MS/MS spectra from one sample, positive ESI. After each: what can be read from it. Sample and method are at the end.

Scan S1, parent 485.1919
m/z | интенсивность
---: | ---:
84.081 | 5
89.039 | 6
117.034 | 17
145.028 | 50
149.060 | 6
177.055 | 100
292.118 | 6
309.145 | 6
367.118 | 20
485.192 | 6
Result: C25H29N2O8+; most likely C25H28N2O8 as [M+H]+. No structure assigned. Class: Cinnamic acids and derivatives. CE 27.5.
Peak assignments: 485.192 precursor; 367.118 C21H19O6+; 309.145 C15H21N2O5+; 292.118 C15H18NO5+; 177.055 C10H9O3+; 149.060 C9H9O2+; 145.028 C9H5O2+; 117.034 C8H5O+; 89.039 C7H5+; 84.081 C5H10N+

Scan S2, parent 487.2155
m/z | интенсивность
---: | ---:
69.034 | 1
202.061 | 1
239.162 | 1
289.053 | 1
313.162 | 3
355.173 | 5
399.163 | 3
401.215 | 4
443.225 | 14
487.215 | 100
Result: C21H36NaO11+; most likely C21H36O11 as [M+Na]+. No structure assigned. CE 27.5.
Peak assignments: 487.215 precursor; 443.225 C20H36NaO9+ loss of CO2; 401.215 C18H34NaO8+ loss of C3H2O3; 399.163 C17H28NaO9+ loss of C4H8O2; 355.173 C16H28NaO7+; 313.162 C14H26NaO6+; 289.053 C9H14NaO9+; 239.162 C12H24NaO3+; 69.034 C4H5O+

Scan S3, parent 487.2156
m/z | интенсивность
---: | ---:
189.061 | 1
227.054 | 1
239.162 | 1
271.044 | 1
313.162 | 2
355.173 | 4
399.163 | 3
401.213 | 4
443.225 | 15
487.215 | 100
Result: C21H36NaO11+; most likely C21H36O11 as [M+Na]+. No structure assigned. CE 27.5.
Peak assignments: 487.215 precursor; 443.225 C20H36NaO9+ loss of CO2; 399.163 C17H28NaO9+ loss of C4H8O2; 355.173 C16H28NaO7+; 313.162 C14H26NaO6+; 271.044 C9H12NaO8+; 239.162 C12H24NaO3+; 227.054 C8H12NaO6+

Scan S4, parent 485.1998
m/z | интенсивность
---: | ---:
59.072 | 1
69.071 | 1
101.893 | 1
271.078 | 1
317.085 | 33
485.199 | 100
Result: Ion formula C21H34NaO11+; adduct and structure open. CE 27.5.
Peak assignments: 485.199 precursor; 317.085 C11H18NaO9+

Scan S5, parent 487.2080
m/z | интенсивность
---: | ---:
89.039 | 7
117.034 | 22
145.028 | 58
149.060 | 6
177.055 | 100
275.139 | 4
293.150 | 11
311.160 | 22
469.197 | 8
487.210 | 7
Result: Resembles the [M+H]+ spectrum of Diferuloyl putrescine (COc1cc(C=CC(=O)NCCCCNC(=O)C=Cc2ccc(O)c(OC)c2)ccc1O, m/z 441.2020); the precursor differs by +CH2O2. Likely C25H30N2O8, observed as [M+H]+. The formula is firmer than the structure. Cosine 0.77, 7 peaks. CE 27.5.
Peak assignments: 487.210 precursor; 311.160 C15H23N2O5+; 177.055 C10H9O3+; 149.060 C9H9O2+; 145.028 C9H5O2+; 117.034 C8H5O+

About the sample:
Source given for the study: Sagittaria trifolia
MS platform: Q Exactive
Data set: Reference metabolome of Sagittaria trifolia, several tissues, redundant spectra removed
